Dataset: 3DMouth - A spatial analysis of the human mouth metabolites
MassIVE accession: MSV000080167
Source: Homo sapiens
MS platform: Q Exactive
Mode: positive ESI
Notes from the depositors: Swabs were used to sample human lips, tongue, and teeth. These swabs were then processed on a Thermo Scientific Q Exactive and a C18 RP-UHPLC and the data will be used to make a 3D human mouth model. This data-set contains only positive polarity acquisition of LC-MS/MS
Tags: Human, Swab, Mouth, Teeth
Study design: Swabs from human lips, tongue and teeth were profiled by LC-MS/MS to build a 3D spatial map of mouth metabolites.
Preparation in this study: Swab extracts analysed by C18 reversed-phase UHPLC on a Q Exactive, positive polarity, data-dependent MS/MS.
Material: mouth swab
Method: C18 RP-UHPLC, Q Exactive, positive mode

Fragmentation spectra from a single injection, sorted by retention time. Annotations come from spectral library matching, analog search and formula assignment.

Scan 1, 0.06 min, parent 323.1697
dominant (> 25 %):
111.0443 [C6H7O2+]; 155.0702; 173.0808; 217.1070 [C10H17O5+]
intermediate (5–25 %):
129.0546 [C6H9O3+]; 156.0762; 174.0843; 199.0993; 218.1101; 261.1344 [C12H21O6+]
minor (≤ 5 %):
83.0505 [C5H7O+]; 89.0611 [C4H9O2+]; 101.0610; 217.0773
Interpretation: Ion formula C14H27O8+; adduct and structure open. Likely class: Fatty Acyls.

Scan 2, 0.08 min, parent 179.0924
dominant (> 25 %):
95.0608 [C5H7N2+]; 137.0821 [C6H9N4+]
intermediate (5–25 %):
120.0570 [C6H6N3+]; 138.0874; 161.0848; 179.0931 [precursor]
minor (≤ 5 %):
98.0976; 138.0677; 163.1141
Interpretation: Likely formula C8H10N4O ([M+H]+, ion C8H11N4O+).

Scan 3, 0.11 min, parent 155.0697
dominant (> 25 %):
155.0702
intermediate (5–25 %):
83.0497 [C5H7O+]; 99.0457 [C5H7O2+]; 101.0610 [C5H9O2+]; 111.0457 [C6H7O2+]; 112.0774; 113.0613 [C6H9O2+]; 127.0772 [C7H11O2+]; 129.0549 [C6H9O3+]
minor (≤ 5 %):
81.0711 [C6H9+]; 82.0663; 85.0293 [C4H5O2+]; 90.0297; 95.0865; 109.0661 [C7H9O+]; 110.0617; 110.0721; 111.0758; 114.0569; 129.0921; 137.0610 [C8H9O2+]
Interpretation: Ion formula C8H11O3+; adduct and structure open. Possibly formed in the source.

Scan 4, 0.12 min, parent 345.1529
dominant (> 25 %):
155.0702; 173.0809; 217.1070 [C10H17O5+]; 345.1543 [precursor]
intermediate (5–25 %):
83.0505 [C5H7O+]; 101.0611 [C5H9O2+]; 111.0454 [C6H7O2+]; 129.0554 [C6H9O3+]
minor (≤ 5 %):
99.0450 [C5H7O2+]; 145.9616; 174.0874
Interpretation: Ion formula C16H25O8+; adduct and structure open.

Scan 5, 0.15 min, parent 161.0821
dominant (> 25 %):
93.0452 [C5H5N2+]; 120.0558 [C6H6N3+]; 121.0642; 161.0822 [precursor]
intermediate (5–25 %):
79.0297 [C4H3N2+]; 92.0499 [C6H6N+]; 95.0608 [C5H7N2+]; 96.0448; 107.0607 [C6H7N2+]; 108.0560 [C5H6N3+]; 111.0555; 119.0606 [C7H7N2+]; 134.0712 [C7H8N3+]
minor (≤ 5 %):
78.0343; 80.0500; 81.0455; 94.0405 [C4H4N3+]; 94.0483; 94.0535; 105.0451 [C6H5N2+]; 110.0603; 122.0667; 136.0506; 137.0582; 144.0554; 146.0591
Interpretation: Ion formula C8H9N4+; adduct and structure open.

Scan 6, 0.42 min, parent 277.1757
dominant (> 25 %):
100.0760 [C5H10NO+]; 130.0863 [C6H12NO2+]; 174.1124 [C8H16NO3+]; 277.1755 [precursor]
intermediate (5–25 %):
112.0759 [C6H10NO+]; 175.1155
minor (≤ 5 %):
84.0448; 84.0813 [C5H10N+]; 85.0289; 85.0527; 87.0445; 98.9845; 101.0794; 102.0918; 114.0917 [C6H12NO+]; 128.0706; 131.0896; 148.0967; 149.0229 [C8H5O3+]; 159.0892; 163.0276; 163.0617; 166.9504; 177.9555
Interpretation: Likely formula C12H24N2O5 ([M+H]+, ion C12H25N2O5+). Likely class: Oxazinanes.
Ranked candidates for C12H24N2O5 [M+H]+: 15% [O-][N+]1(CCOCC[N+]2([O-])CCOCC2)CCOCC1 (in silico); 4% 4-[2-(2-morpholin-4-yloxyethoxy)ethoxy]morpholine, C(CON1CCOCC1)OCCON1CCOCC1; 81% something else

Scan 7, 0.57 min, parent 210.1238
dominant (> 25 %):
175.0865 [C10H11N2O+]; 193.0970 [C10H13N2O2+]; 210.1237 [precursor]
intermediate (5–25 %):
149.0709 [C8H9N2O+]; 176.0901; 192.0766; 192.1131 [C10H14N3O+]; 194.1005
minor (≤ 5 %):
148.0627; 150.0745; 160.0629; 175.0506; 205.9273
Interpretation: Likely formula C10H15N3O2 ([M+H]+, ion C10H16N3O2+). Likely class: Benzene and substituted derivatives.

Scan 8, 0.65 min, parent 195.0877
dominant (> 25 %):
178.0611 [C8H8N3O2+]
intermediate (5–25 %):
89.0602; 133.0860; 135.0441; 135.0553 [C7H7N2O+]; 161.0344; 172.9525; 179.0646
minor (≤ 5 %):
114.1280; 144.9972; 172.9923; 190.9641; 195.0873 [precursor]
Interpretation: Ion formula C8H11N4O2+; adduct and structure open.
Ranked candidates for C8H10N4O2 [M+H]+: 38% [3-(carbamoylamino)phenyl]urea, NC(=O)Nc1cccc(NC(N)=O)c1; 4% 3-(2-carbamoylhydrazinyl)benzamide, NC(=O)NNc1cccc(C(N)=O)c1; 58% something else

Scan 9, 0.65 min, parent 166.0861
dominant (> 25 %):
120.0810 [C8H10N+ phenylalanine immonium]; 149.0709
intermediate (5–25 %):
84.9602; 116.9664; 121.0857; 144.9974
minor (≤ 5 %):
102.9707; 103.0557 [C8H7+]; 107.0497; 120.9811; 121.0771; 123.0918; 124.0758; 125.1074; 130.9819; 131.0494; 139.9822; 142.9686; 150.0750; 166.0874 [precursor]
Interpretation: C9H11NO2, seen as [M+H]+; assigned to Phenylalanine, NC(Cc1ccccc1)C(=O)O. Likely class: Carboxylic acids and derivatives.
Ranked candidates for C9H11NO2 [M+H]+: 91% Phenylalanine, NC(Cc1ccccc1)C(=O)O; 9% something else

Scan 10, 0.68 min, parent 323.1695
dominant (> 25 %):
85.0289 [C4H5O2+]; 97.0288 [C5H5O2+]; 111.0444 [C6H7O2+]; 112.0509; 155.0702; 173.0808; 217.1068 [C10H17O5+]
intermediate (5–25 %):
83.0503 [C5H7O+]; 88.0771; 101.0611 [C5H9O2+]; 114.1293; 127.0393 [C6H7O3+]; 129.0561 [C6H9O3+]; 145.0501 [C6H9O4+]; 156.0756; 199.0993; 218.1105; 261.1370 [C12H21O6+]
minor (≤ 5 %):
89.0608; 109.0296; 115.1327; 136.0625; 152.0577; 174.0859; 277.0985; 279.1482
Interpretation: Ion formula C14H27O8+; adduct and structure open. Likely class: Fatty Acyls.

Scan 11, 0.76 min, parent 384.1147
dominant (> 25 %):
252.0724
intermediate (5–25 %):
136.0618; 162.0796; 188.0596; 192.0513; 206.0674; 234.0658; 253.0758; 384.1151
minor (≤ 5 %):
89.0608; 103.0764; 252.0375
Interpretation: S-N6-succinyladenosine, C14H17N5O8, [M+H]+, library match (level 2). SMILES O=C(O)CC(Nc1ncnc2c1ncn2C1OC(CO)C(O)C1O)C(=O)O Isomers are not excluded. (Nucleosides, nucleotides, and analogues / Purine nucleosides)

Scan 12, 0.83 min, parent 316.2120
dominant (> 25 %):
123.0920; 216.1229 [C10H18NO4+]; 255.0803; 289.0414; 316.2115 [precursor]
intermediate (5–25 %):
102.0928 [C5H12NO+]; 159.0649 [C7H11O4+]; 176.0943 [C7H14NO4+]; 217.1291; 229.1054 [C11H17O5+]; 271.0347; 273.0961
minor (≤ 5 %):
84.0818; 85.0658 [C5H9O+]; 86.0980; 115.0398 [C5H7O3+]; 123.1178 [C9H15+]; 123.9164; 143.9792; 155.0711; 188.9262; 206.9082; 208.9270; 249.0398; 264.0481; 271.1577 [C14H23O5+]; 290.0454; 294.8705
Interpretation: Likely formula C16H29NO5 ([M+H]+, ion C16H30NO5+).
Ranked candidates for C16H29NO5 [M+H]+: 37% COC(=O)CCC(=O)OCCN1C(C)(C)CC(O)CC1(C)C; 4% C=C(CC(=O)OC)OOCCN1C(C)(C)CC(O)CC1(C)C; 3% CC1(C)CC(O)CC(C)(C)N1CCOC(=O)CCCC(=O)O (in silico); 56% something else

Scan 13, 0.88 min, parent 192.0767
dominant (> 25 %):
135.0439 [C8H7O2+]; 147.0551 [C8H7N2O+]; 149.0709 [C8H9N2O+]; 175.0501 [C9H7N2O2+]; 188.9244; 192.0766 [precursor]
intermediate (5–25 %):
106.0654 [C7H8N+]; 107.0739; 107.9612; 116.9678; 121.0777 [C7H9N2+]; 133.0665; 134.0476; 139.9840; 142.9800; 147.0936; 150.0743; 167.9794; 168.9804; 169.9763; 170.9142; 170.9733; 175.0892; 176.0560; 177.0664
minor (≤ 5 %):
141.9711; 149.1089; 150.0566
Interpretation: Ion formula C9H10N3O2+; adduct and structure open.

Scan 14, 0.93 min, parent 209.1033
dominant (> 25 %):
149.0710 [C8H9N2O+]; 192.0767 [C9H10N3O2+]
intermediate (5–25 %):
175.0502; 193.0806; 203.9386
minor (≤ 5 %):
103.0759; 121.0764; 147.0552; 150.0742; 185.9278; 192.0526; 200.9187; 209.1039 [precursor]
Interpretation: Ion formula C9H13N4O2+; adduct and structure open.
Ranked candidates: 19% [3-(carbamoylamino)-4-methylphenyl]urea, Cc1ccc(NC(N)=O)cc1NC(N)=O as [M+H]+; 6% [3-(carbamoylamino)-2-methylphenyl]urea, Cc1c(NC(N)=O)cccc1NC(N)=O as [M+H]+; 5% (3-isocyanato-4-methylphenyl)urea, Cc1ccc(NC(N)=O)cc1N=C=O as [M+NH4]+; 70% something else

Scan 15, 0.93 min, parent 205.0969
dominant (> 25 %):
146.0600 [C9H8NO+]; 188.0705 [C11H10NO2+]
intermediate (5–25 %):
118.0654 [C8H8N+]; 132.0808 [C9H10N+]; 144.0807 [C10H10N+]; 147.0638; 159.0917 [C10H11N2+]; 189.0747
minor (≤ 5 %):
170.0602 [C11H8NO+]; 183.0134; 205.0960 [precursor]
Interpretation: Neutral formula C11H12N2O2 ([M+H]+); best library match Tryptophan, SMILES c1ccc2[nH]cc(CC(N)C(=O)O)c2c1. The isomer O=C(O)CNCc1c[nH]c2ccccc12 fits about as well.

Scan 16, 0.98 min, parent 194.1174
dominant (> 25 %):
135.0441 [C8H7O2+]; 177.0658; 194.1174 [precursor]
intermediate (5–25 %):
89.0601; 136.0474; 170.9733; 172.9526; 188.9245
minor (≤ 5 %):
106.0668; 107.0508 [C7H7O+]; 109.9600; 114.1288; 133.0876; 141.9724; 142.9801; 149.0730; 149.9634; 154.9432; 170.9161; 178.0699; 190.9652
Interpretation: Ion formula C11H16NO2+; adduct and structure open.

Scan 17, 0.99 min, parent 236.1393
dominant (> 25 %):
88.0762 [C4H10NO+]; 149.0709 [C8H9N2O+]
intermediate (5–25 %):
89.0795; 155.0701; 213.9225; 236.1399 [precursor]
minor (≤ 5 %):
114.0551; 150.0745; 163.0277; 169.9327; 183.9148; 201.9225; 203.9384; 231.9332
Interpretation: Likely formula C12H17N3O2 ([M+H]+, ion C12H18N3O2+).
Ranked candidates for C12H17N3O2 [M+H]+: 23% N-(3-amino-4-methylphenyl)morpholine-4-carboxamide, Cc1ccc(NC(=O)N2CCOCC2)cc1N; 5% N-(5-amino-2-methylphenyl)morpholine-4-carboxamide, Cc1ccc(N)cc1NC(=O)N1CCOCC1; 72% something else

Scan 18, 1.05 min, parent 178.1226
dominant (> 25 %):
119.0494 [C8H7O+]; 178.1225 [precursor]
intermediate (5–25 %):
91.0547 [C7H7+]; 155.9745; 172.9523; 174.9849
minor (≤ 5 %):
88.0229; 92.0589; 120.0527; 121.0658; 123.0925; 132.1037; 132.9600; 136.9321; 141.9603; 149.0710; 149.1091; 154.9418
Interpretation: Ion formula C11H16NO+; adduct and structure open.

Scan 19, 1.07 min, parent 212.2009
dominant (> 25 %):
212.2008 [precursor]
intermediate (5–25 %):
81.0712 [C6H9+]; 83.0871 [C6H11+]; 88.0771 [C4H10NO+]; 114.1280 [C7H16N+]; 130.1242 [C7H16NO+]
minor (≤ 5 %):
84.9607; 97.0658 [C6H9O+]; 112.1132 [C7H14N+]; 114.9475; 155.0719; 172.9542; 183.9146; 186.0666; 188.9261; 193.9323; 201.9246; 202.9194; 203.9407
Interpretation: Likely formula C13H25NO ([M+H]+, ion C13H26NO+).
Ranked candidates for C13H25NO [M+H]+: 14% N-cyclohexyl-N,4-dimethylpentanamide, CC(C)CCC(=O)N(C)C1CCCCC1; 86% something else

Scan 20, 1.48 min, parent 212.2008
dominant (> 25 %):
212.2008 [precursor]
intermediate (5–25 %):
130.1228 [C7H16NO+]
minor (≤ 5 %):
81.0663; 81.0712 [C6H9+]; 83.0869 [C6H11+]; 84.9609; 88.0770 [C4H10NO+]; 112.1136 [C7H14N+]; 114.1280 [C7H16N+]; 140.0716; 155.0714; 163.0290; 183.9137; 193.9319; 201.9242
Interpretation: Likely formula C13H25NO ([M+H]+, ion C13H26NO+).
Ranked candidates for C13H25NO [M+H]+: 11% N-cyclohexyl-N,4-dimethylpentanamide, CC(C)CCC(=O)N(C)C1CCCCC1; 89% something else

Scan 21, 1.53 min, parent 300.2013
dominant (> 25 %):
89.0602 [C4H9O2+ (*CCOCCO)]; 133.0859; 283.1747 [C12H27O7+]
intermediate (5–25 %):
134.0910; 177.1120; 284.1788
minor (≤ 5 %):
90.0645; 107.0719; 151.0883; 195.1258; 239.1479 [C10H23O6+ (*OCCOCCOCCOCCOCCO)]; 283.1466
Interpretation: C12H26O7, seen as [M+NH4]+; assigned to Hexaethylene glycol, OCCOCCOCCOCCOCCOCCO. Likely class: Organooxygen compounds.
Ranked candidates for C12H26O7 [M+NH4]+: 94% Hexaethylene glycol, OCCOCCOCCOCCOCCOCCO; 6% something else

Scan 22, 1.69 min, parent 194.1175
dominant (> 25 %):
135.0441 [C8H7O2+]; 194.1175 [precursor]
intermediate (5–25 %):
89.0611; 136.0475; 138.0661; 170.9753; 188.9246
minor (≤ 5 %):
107.0494 [C7H7O+]; 109.9603; 114.1287; 133.0876; 141.9722; 142.9800; 149.0728; 172.9524; 177.0657
Interpretation: Ion formula C11H16NO2+; adduct and structure open.
